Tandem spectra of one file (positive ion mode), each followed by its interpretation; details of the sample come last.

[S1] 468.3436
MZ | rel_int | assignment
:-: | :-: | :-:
294.314 | 100 | C20H40N+ (C3H11O6P lost)
98.985 | 71 | H4O4P+
155.011 | 52 | C3H8O5P+
312.328 | 44 | 
295.318 | 43 | 
140.070 | 34 | C7H10NO2+
173.019 | 27 | 
294.274 | 18 | 
142.027 | 16 | 
327.324 | 16 | C21H43O2+ (C2H8NO4P lost)
-> Ion formula C23H51NO6P+; adduct and structure open. Estimated probability 0.99. Retention 4.4 min.

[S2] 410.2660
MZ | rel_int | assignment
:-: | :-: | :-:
155.010 | 100 | C3H8O5P+
98.985 | 49 | H4O4P+
109.100 | 16 | C8H13+
95.085 | 11 | C7H11+
96.091 | 6 | 
97.101 | 6 | C7H13+
125.001 | 5 | 
116.992 | 5 | 
156.012 | 5 | 
239.235 | 4 | 
-> Ion formula C19H41NO6P+; adduct and structure open. Estimated probability 0.98. Retention 4.1 min.

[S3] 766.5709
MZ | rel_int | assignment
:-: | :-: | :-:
184.074 | 100 | C5H15NO4P+
185.077 | 25 | 
186.077 | 14 | 
146.983 | 6 | 
763.592 | 4 | 
764.601 | 4 | 
125.002 | 4 | 
187.084 | 3 | 
762.584 | 3 | 
124.979 | 2 | 
-> Ion formula C44H81NO7P+; adduct and structure open. Class: Glycerophospholipids. Estimated probability 1.00. Retention 7.3 min.

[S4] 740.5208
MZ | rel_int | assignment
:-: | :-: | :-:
184.073 | 100 | C5H15NO4P+
146.984 | 27 | C4H4O4P+
186.079 | 14 | 
535.470 | 10 | C34H63O4+
559.464 | 10 | 
599.500 | 10 | C39H67O4+ (C2H8NO4P lost)
557.446 | 9 | 
740.519 | 9 | C41H75NO8P+ (precursor)
239.232 | 8 | 
601.521 | 8 | 
-> Ion formula C41H75NO8P+; adduct and structure open. Estimated probability 0.98. Retention 7.2 min.

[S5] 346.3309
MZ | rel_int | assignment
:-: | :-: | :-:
310.309 | 100 | C20H40NO+ (2 H2O lost)
298.311 | 44 | C19H40NO+ (CH4O2 lost)
328.319 | 41 | C20H42NO2+ (H2O lost)
311.312 | 32 | 
292.300 | 30 | C20H38N+ (3 H2O lost)
280.300 | 28 | C19H38N+ (CH6O3 lost)
329.322 | 16 | 
346.331 | 14 | C20H44NO3+ (precursor)
282.314 | 13 | C19H40N+ (CH2O2 + H2O lost)
95.084 | 11 | 
-> Ion C20H44NO3+, likely [M+H]+ of C20H43NO3; structure open. Estimated probability 0.94. Retention 4.1 min.

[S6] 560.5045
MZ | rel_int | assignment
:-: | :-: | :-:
264.267 | 100 | C18H34N+
560.506 | 24 | C36H66NO3+ (precursor)
262.256 | 19 | 
280.262 | 16 | C18H34NO+
282.279 | 12 | C18H36NO+
254.247 | 11 | C16H32NO+
252.266 | 10 | 
250.250 | 8 | 
236.223 | 7 | 
320.296 | 6 | 
-> Lipid Cer 36:4;O2 (C36H65NO3, [M+H]+); chains and positions are not fixed. Estimated probability 0.95. Retention 7.6 min.

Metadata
Source: Mus musculus
MS platform: impact
Genotype: ApoE knockout
Material: feces
Data set: ApoE-Knockout Mice Hypoxia Antibiotics
Repository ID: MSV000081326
